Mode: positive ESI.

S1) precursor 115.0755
115.0753 1.00 <C6H11O2+ precursor>; 97.0642 0.63 <C6H9O+ (H2O lost)>; 108.9615 0.11; 100.9436 0.07; 90.9496 0.06; 97.1156 0.05; 98.0640 0.04; 91.9444 0.03; 92.9457 0.03; 100.0229 0.02
Result: Ion C6H11O2+, likely [M+H]+ of C6H10O2; structure open. (p = 0.93). Elutes at 0.8 min.
Possible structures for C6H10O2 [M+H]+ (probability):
- Caprolactone, O=C1CCCCCO1: 0.31
- 5-Hexanolide, CC1CCCC(=O)O1: 0.04
- Hexane-2,5-dione, CC(=O)CCC(C)=O: 0.04
- Gamma-Caprolactone, CCC1CCC(=O)O1: 0.03
- none of these: 0.58

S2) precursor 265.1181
130.0497 1.00 <C5H8NO3+ (piece *C(CCC(=N)O)C(=O)O)>; 265.1177 0.31 <C13H17N2O4+ precursor>; 147.0757 0.18 <C5H11N2O3+>; 136.0752 0.13 <C8H10NO+ (piece *N=C(O)Cc1ccccc1)>; 129.0660 0.13 <C5H9N2O2+>; 84.0455 0.11; 248.0910 0.09 <C13H14NO4+ (NH3 lost)>; 131.0524 0.06; 91.0541 0.06 <C7H7+ benzyl/tropylium>; 247.1079 0.04 <C13H15N2O3+ (H2O lost)>; 101.0697 0.03; 249.0983 0.02; 219.1118 0.02 <C12H15N2O2+ (CH2O2 lost)>; 148.0610 0.02
Result: [M+H]+ of Phenylacetylglutamine (C13H16N2O4); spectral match. N=C(O)CCC(N=C(O)Cc1ccccc1)C(=O)O. Elutes at 1.7 min.

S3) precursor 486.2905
187.1074 1.00 <C8H15N2O3+>; 274.1399 0.45 <C11H20N3O5+>; 486.2956 0.24 <C22H40N5O7+ precursor>; 185.1640 0.14 <C10H21N2O+>; 300.1911 0.11 <C14H26N3O4+>; 256.1292 0.09 <C11H18N3O4+>; 185.0936 0.08; 468.2829 0.07 <C22H38N5O6+ (H2O lost)>; 157.0979 0.07 <C7H13N2O2+>; 213.1607 0.05; 275.1488 0.05 <C13H23O6+>; 297.1378 0.04; 86.0447 0.04; 188.0832 0.04; 186.0924 0.04; 188.1119 0.04; 321.1094 0.04; 337.1147 0.04; 207.0688 0.03; 378.2543 0.03; 279.0948 0.03; 155.1190 0.03; 139.0469 0.03; 406.2029 0.03; 213.1326 0.03; 333.0898 0.03; 320.1818 0.03; 448.0834 0.03; 461.9963 0.03; 370.1832 0.02; 483.0227 0.02; 158.8815 0.02; 168.0727 0.02; 382.0961 0.02; 291.0612 0.02; 380.1981 0.02
Result: Ion C22H40N5O7+, likely [M+H]+ of C22H39N5O7; structure open. (p = 0.95). Elutes at 1.9 min.
Possible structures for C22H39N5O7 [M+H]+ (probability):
- CC(C)CC(NC(=O)C(N)C(C)C)C(=O)NC(CO)C(=O)N1CCCC1C(=O)NC(C)C(=O)O: 0.30
- CCC(C)C(NC(=O)C(N)C(C)C)C(=O)NC(CO)C(=O)N1CCCC1C(=O)NC(C)C(=O)O (in silico): 0.05
- none of these: 0.65

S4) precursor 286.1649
172.0602 1.00 <C7H10NO4+>; 286.1638 0.33; 240.1572 0.15; 144.0661 0.09 <C6H10NO3+>; 173.0656 0.08; 126.0547 0.08 <C6H8NO2+>; 167.0696 0.08 <C9H11O3+>; 241.1671 0.06; 267.1660 0.05; 128.0706 0.04 <C6H10NO2+>; 154.0503 0.04 <C7H8NO3+>; 142.0863 0.04; 227.1390 0.03; 213.1207 0.03; 127.0761 0.03; 222.1472 0.03; 171.1206 0.03; 196.1684 0.03; 163.0793 0.03; 268.1646 0.03; 123.0428 0.02; 129.0573 0.02; 268.1990 0.02; 176.1076 0.02; 140.0422 0.02; 247.0873 0.02; 284.1596 0.02; 99.0424 0.02; 111.0805 0.02; 130.0663 0.02; 223.0802 0.02; 225.1618 0.02; 227.0830 0.02; 284.1005 0.02; 189.1344 0.02
Result: Ion C14H24NO5+, likely [M+H]+ of C14H23NO5; structure open. (p = 0.93). Elutes at 2.3 min.

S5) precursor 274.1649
274.1642 1.00 <C13H24NO5+ precursor>; 160.0601 0.98 <C6H10NO4+>; 142.0504 0.58 <C6H8NO3+>; 114.0549 0.53 <C5H8NO2+>; 115.0595 0.14; 143.0502 0.08; 170.1245 0.06; 165.1322 0.06; 160.0305 0.06; 161.0684 0.06; 130.0876 0.06; 190.9818 0.06; 109.0659 0.05; 112.0747 0.05 <C6H10NO+>; 87.0438 0.05 <C4H7O2+>; 180.0920 0.05; 121.1019 0.04 <C9H13+>; 164.0811 0.04; 148.0225 0.04; 223.1412 0.04; 190.0690 0.04; 238.1434 0.04; 257.1266 0.04; 181.1112 0.04; 216.0754 0.04; 226.9557 0.04; 252.0310 0.04; 259.1613 0.04; 261.0541 0.04; 141.0556 0.04; 172.0581 0.04; 178.0462 0.04; 81.0335 0.03; 97.0633 0.03; 115.1042 0.03; 125.0623 0.03
Result: Ion C13H24NO5+, likely [M+H]+ of C13H23NO5; structure open. (p = 0.94). Elutes at 2.3 min.
Possible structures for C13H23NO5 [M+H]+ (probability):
- CCCCCC(=O)CC(NCCCC(=O)O)C(=O)O (in silico): 0.21
- none of these: 0.79

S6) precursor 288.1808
174.0764 1.00 <C7H12NO4+>; 288.1815 0.44 <C14H26NO5+ precursor>; 128.0707 0.32 <C6H10NO2+>; 242.1756 0.28 <C13H24NO3+ (CH2O2 lost)>; 175.0798 0.07; 82.0670 0.05; 146.0833 0.05; 243.1806 0.04; 99.0813 0.03; 129.0754 0.03; 277.1038 0.02
Result: Ion C14H26NO5+, likely [M+H]+ of C14H25NO5; structure open. Class: Carboxylic acids and derivatives. (p = 0.98). Elutes at 2.4 min.

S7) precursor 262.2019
227.1646 1.00 <C13H23O3+ (H2O + NH3 lost)>; 127.1113 0.37 <C8H15O+>; 209.1541 0.29 <C13H21O2+ (2 H2O + NH3 lost)>; 228.1661 0.17; 123.0804 0.14 <C8H11O+>; 109.1021 0.14 <C8H13+>; 151.1114 0.13 <C10H15O+>; 191.1422 0.10 <C13H19O+ (H9NO3 lost)>; 210.1553 0.07; 133.1013 0.06 <C10H13+>; 169.1240 0.05; 139.1107 0.04 <C9H15O+>; 209.1232 0.04; 99.0455 0.04; 149.1295 0.04; 127.0724 0.04; 173.1284 0.04; 260.1435 0.04; 121.1041 0.03; 192.1452 0.03; 195.9683 0.03; 93.0693 0.03; 119.0870 0.03; 255.1415 0.03; 95.0842 0.02; 153.0920 0.02; 246.1356 0.02; 81.0695 0.02; 157.0074 0.02
Result: Ion C13H28NO4+, likely [M+NH4]+ of C13H24O4; structure open. (p = 0.96). Elutes at 2.8 min.
Possible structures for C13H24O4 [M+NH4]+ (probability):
- CC(=O)CCC(O)C1(C)CCC(C(C)(C)O)O1: 0.11
- none of these: 0.89

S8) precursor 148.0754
148.0744 1.00 <C9H10NO+ precursor>; 105.0333 0.51 <C7H5O+ (C2H5N lost)>; 133.0512 0.11 <C8H7NO+•>; 83.0859 0.06; 146.0403 0.06; 121.0667 0.05; 142.0214 0.05; 120.0687 0.05; 105.0111 0.04; 132.0030 0.04; 120.0844 0.03; 124.0466 0.03; 122.0169 0.03; 130.0641 0.03 <C9H8N+ (H2O lost)>; 134.0359 0.03; 130.9995 0.03; 77.0363 0.03; 133.0222 0.03; 145.0985 0.03
Result: Ion C9H10NO+, likely [M+H]+ of C9H9NO; structure open. (p = 0.92). Elutes at 2.9 min.

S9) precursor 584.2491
268.0815 1.00 <C12H14NO6+>; 124.0388 0.51 <C6H6NO2+>; 584.2468 0.45 <C31H38NO10+ precursor>; 269.0820 0.14; 286.0920 0.14 <C12H16NO7+>; 106.0285 0.12 <C6H4NO+>; 107.0480 0.11; 250.0683 0.10; 287.0988 0.06; 277.1010 0.06 <C22H13+>; 109.0298 0.06; 232.0613 0.06; 581.3057 0.04; 337.1006 0.04; 281.1559 0.04; 133.0671 0.04; 581.3703 0.04; 271.0500 0.03; 226.0651 0.03; 85.0329 0.03; 241.2173 0.03; 317.7036 0.03; 311.1937 0.03; 321.2533 0.03; 526.1438 0.03; 147.0823 0.03; 569.3446 0.03; 490.6658 0.03; 582.2661 0.03; 187.1050 0.03; 195.1074 0.03; 268.1605 0.02; 270.0842 0.02; 283.0980 0.02; 561.8824 0.02; 271.1451 0.02
Result: Ion C31H38NO10+, likely [M+H]+ of C31H37NO10; structure open. (p = 0.92). Elutes at 3.3 min.
Possible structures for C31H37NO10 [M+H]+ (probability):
- O=C(OCC1OC(OC(CCc2ccc(O)cc2)CC(O)CCc2ccc(O)cc2)C(O)C(O)C1O)c1cccnc1 (in silico): 0.20
- none of these: 0.80

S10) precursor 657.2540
181.0497 1.00 <C9H9O4+>; 343.1017 0.29 <C15H19O9+>; 182.0527 0.14; 321.1526 0.05; 199.0601 0.05 <C9H11O5+>; 325.0931 0.05; 107.0457 0.04; 153.0535 0.04; 155.0721 0.04; 297.1483 0.04; 655.3654 0.04; 149.0568 0.03; 337.1061 0.03; 339.1600 0.03; 335.1650 0.03; 165.0913 0.03; 344.1089 0.02; 156.0732 0.02; 140.0471 0.02; 338.1096 0.02; 315.1700 0.02; 173.0670 0.02; 179.1351 0.02
Result: Ion C34H41O13+, likely [M+H]+ of C34H40O13; structure open. (p = 0.79). Elutes at 3.6 min.
Possible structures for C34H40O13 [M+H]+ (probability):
- COc1cc(C(=O)OCC2OC(OC(CCc3ccc(O)cc3)CC(=O)CCc3ccc(O)cc3)C(O)C(O)C2O)cc(OC)c1O (in silico): 0.12
- none of these: 0.88

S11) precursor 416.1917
149.0603 1.00 <C9H9O2+>; 189.0749 0.19 <C8H13O5+>; 233.1010 0.18 <C10H17O6+>; 293.1038 0.16; 89.0599 0.14 <C4H9O2+>; 399.1632 0.10 <C19H27O9+ (NH3 lost)>; 193.0837 0.10; 211.0954 0.07 <C11H15O4+>; 101.0234 0.07 <C4H5O3+>; 337.1235 0.07; 145.0490 0.06 <C6H9O4+>; 414.3347 0.06; 227.1274 0.05 <C12H19O4+>; 190.0807 0.05; 294.1116 0.04; 293.0618 0.04; 311.1201 0.04; 150.0579 0.04; 416.1921 0.04 <C19H30NO9+ precursor>; 187.0936 0.04; 376.1150 0.03; 161.1597 0.03; 397.2141 0.03; 386.2273 0.03; 321.1548 0.03; 379.2500 0.03; 191.0862 0.03; 295.1446 0.03; 320.7232 0.03; 215.0451 0.03; 261.1106 0.03; 169.1214 0.03; 181.0501 0.03; 77.0375 0.03; 101.0110 0.03; 244.1516 0.03
Result: Ion C19H30NO9+, likely [M+NH4]+ of C19H26O9; structure open. (p = 0.91). Elutes at 3.8 min.
Possible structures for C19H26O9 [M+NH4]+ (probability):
- O=C(CCC(=O)OCCOCCOC(=O)c1ccccc1)OCCOCCO (in silico): 0.21
- none of these: 0.79

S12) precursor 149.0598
149.0588 1.00 <C9H9O2+ precursor>; 105.0340 0.24 <C7H5O+ (C2H4O lost)>; 95.0825 0.01; 106.0479 0.01; 79.0549 0.01; 107.0375 0.01; 106.0349 0.01; 132.0011 0.01; 93.0688 0.01
Result: The ion is C9H9O2+. (p = 1.00). Elutes at 4.1 min.
Possible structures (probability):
- Cinnamic acid, O=C(O)C=Cc1ccccc1 as [M+H]+: 0.12
- Vinyl benzoate, C=COC(=O)c1ccccc1 as [M+H]+: 0.08
- 2-Hydroxyethyl benzoate, O=C(OCCO)c1ccccc1 as [M+H-H2O]+: 0.05
- 2-phenyl-1,3-dioxolan-2-ol, OC1(c2ccccc2)OCCO1 as [M+H-H2O]+: 0.03
- none of these: 0.72

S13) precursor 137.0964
137.0967 1.00 <C9H13O+ precursor>; 109.1009 0.34 <C8H13+ (CO lost)>; 95.0483 0.32 <C6H7O+ (C3H6 lost)>; 119.0857 0.14 <C9H11+ (H2O lost)>; 94.0664 0.10; 118.9195 0.08; 96.0879 0.08; 119.9605 0.07; 81.0355 0.06; 95.0846 0.05 <C7H11+ (C2H2O lost)>
Result: The ion is C9H13O+. (p = 1.00). Elutes at 4.2 min.

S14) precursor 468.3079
184.0733 1.00 <C5H15NO4P+>; 468.3091 0.86 <C22H47NO7P+ precursor>; 104.1067 0.39 <C5H14NO+>; 465.2797 0.09; 450.2982 0.07 <C22H45NO6P+ (H2O lost)>; 261.1132 0.06; 184.0389 0.06; 285.2444 0.05; 163.0694 0.05; 305.2981 0.05; 311.1146 0.04; 286.2491 0.04; 233.0773 0.04; 213.0466 0.04; 391.2231 0.04; 449.3109 0.04; 165.0965 0.04; 185.1024 0.04; 429.3336 0.04; 125.0008 0.04; 121.1022 0.03; 135.1151 0.03; 231.1223 0.03; 239.1571 0.03; 123.1142 0.03; 185.0423 0.03; 226.1327 0.03; 285.0670 0.03; 301.1238 0.03; 331.2798 0.03; 395.2109 0.03; 324.6636 0.03; 431.2314 0.03; 465.8193 0.03; 143.0843 0.03; 157.0789 0.03
Result: [M+H]+ of LPC 14:0, C22H46NO7P (rule-based lipid annotation). Branching and the place of the chain on the backbone are not determined. Elutes at 5.2 min.

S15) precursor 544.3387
184.0720 1.00 <C9H12O4+•>; 544.3414 0.34 <C28H51NO7P+ precursor>; 337.1047 0.29; 423.1403 0.11; 233.0761 0.11; 124.9969 0.09; 541.2964 0.05; 86.0959 0.04 <C5H12N+>; 361.2761 0.04; 88.0392 0.04; 293.2121 0.04; 185.0798 0.04; 373.2050 0.04; 127.1154 0.04; 175.1553 0.04; 328.2218 0.04; 442.1602 0.03; 261.1031 0.03; 369.2285 0.03; 498.5025 0.03; 542.7901 0.03; 301.1657 0.03; 402.7919 0.03; 186.9838 0.03; 187.0694 0.03; 206.9215 0.03; 149.0582 0.03; 189.1282 0.03; 275.1665 0.03; 125.0950 0.03; 336.1433 0.03; 340.1893 0.03; 389.1641 0.03; 386.7285 0.03; 151.1115 0.03; 203.1833 0.03
Result: The ion is C28H51NO7P+. (p = 0.99). Elutes at 5.5 min.

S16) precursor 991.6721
496.3409 1.00; 991.6732 0.73 <C48H101N2O14P2+ precursor>; 184.0733 0.59 <C5H15NO4P+>; 497.3409 0.30; 104.1082 0.07; 518.3246 0.07; 498.3483 0.06; 185.0770 0.05; 313.2721 0.04 <C19H37O3+>; 478.3230 0.04; 258.1050 0.03; 519.3252 0.03; 459.2526 0.03; 199.0399 0.03; 479.3489 0.02
Result: The ion is C48H101N2O14P2+. (p = 0.98). Elutes at 5.8 min.

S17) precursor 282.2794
282.2791 1.00 <C18H36NO+ precursor>; 265.2533 0.22 <C18H33O+ (NH3 lost)>; 97.1019 0.10 <C7H13+>; 83.0836 0.07; 123.1178 0.06; 111.0805 0.06 <C7H11O+>; 95.0867 0.05; 243.2291 0.05; 109.1014 0.04 <C8H13+>; 153.1271 0.04 <C10H17O+>; 247.2322 0.04; 82.0829 0.04; 115.0923 0.04; 111.1163 0.03 <C8H15+>; 261.2466 0.03; 223.2027 0.03; 114.0910 0.03 <C6H12NO+>; 266.2505 0.03; 149.1318 0.03 <C11H17+>; 116.0989 0.03; 156.1381 0.03 <C9H18NO+>; 81.0694 0.03 <C6H9+>; 135.1163 0.03 <C10H15+>; 98.1036 0.02; 249.2411 0.02; 97.0626 0.02; 191.1778 0.02; 140.1169 0.02; 169.1641 0.02; 85.1022 0.02; 86.1054 0.02; 170.1562 0.02; 226.2217 0.02; 263.1724 0.02; 142.1209 0.02; 181.1639 0.02
Result: The ion is C18H36NO+. (p = 0.98). Elutes at 7.1 min.

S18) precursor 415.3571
397.3465 1.00 <C28H45O+ (H2O lost)>; 415.3524 0.27; 398.3486 0.23; 147.1201 0.14; 171.1196 0.13; 379.3373 0.12; 111.0789 0.10; 137.0956 0.09 <C9H13O+>; 291.2694 0.09; 133.1030 0.08; 149.1274 0.08; 109.1011 0.07 <C8H13+>; 413.3504 0.07; 211.1402 0.07; 105.0697 0.07 <C8H9+>; 121.0611 0.07; 147.0775 0.07; 413.3001 0.07; 149.0581 0.06; 119.0918 0.06; 159.1174 0.06 <C12H15+>; 97.0646 0.06 <C6H9O+>; 191.1551 0.06; 227.1839 0.05; 205.1309 0.05; 274.9778 0.05; 123.1148 0.05; 208.2146 0.05; 348.3561 0.05; 298.2380 0.05; 170.1169 0.05; 109.9350 0.04; 273.2602 0.04; 296.2510 0.04; 317.2721 0.04; 380.3429 0.04
Result: The ion is C28H47O2+. (p = 0.92). Elutes at 8.0 min.
Possible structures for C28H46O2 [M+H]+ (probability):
- C=C(CCC(C)C1CCC2C3=C(CCC21C)C1(C)CCC(O)CC1C(O)C3)C(C)C: 0.19
- zymosterol intermediate 1a, CC(C)=CCCC(C)C1CCC2C3=C(CCC21C)C1(C)CCC(O)C(CO)C1CC3: 0.07
- 24-methylenecholest-4-ene-3beta,6beta-diol, C=C(CCC(C)C1CCC2C3CC(O)C4=CC(O)CCC4(C)C3CCC12C)C(C)C: 0.06
- none of these: 0.68

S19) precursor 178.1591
178.1587 1.00 <C12H20N+ precursor>; 149.1196 0.18 <C10H15N+•>; 135.1047 0.02 <C9H13N+•>; 163.1352 0.02; 150.1207 0.01; 117.0551 0.01; 164.1460 0.01; 138.1008 0.01; 148.1061 0.01; 107.0579 0.01; 147.9259 0.01; 162.0018 0.01; 162.1267 0.01 <C11H16N+ (CH4 lost)>; 134.9880 0.01; 118.9191 0.01; 134.0903 0.01; 139.0266 0.01; 144.0014 0.01; 141.9809 0.01; 148.0867 0.01; 144.0782 0.01
Result: Ion C12H20N+, likely [M+H]+ of C12H19N; structure open. (p = 0.94). Elutes at 11.1 min.
Possible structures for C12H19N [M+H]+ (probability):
- 4-methyl-2,6-dipropylpyridine, CCCc1cc(C)cc(CCC)n1: 0.34
- 2-methyl-4,6-dipropylpyridine, CCCc1cc(C)nc(CCC)c1: 0.07
- 5-ethyl-N-methyl-2-propan-2-ylaniline, CCc1ccc(C(C)C)c(NC)c1: 0.04
- none of these: 0.55

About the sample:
Organism: Homo sapiens
Acquired on: maXis
Material: feces
Dataset: Danone fermentation study
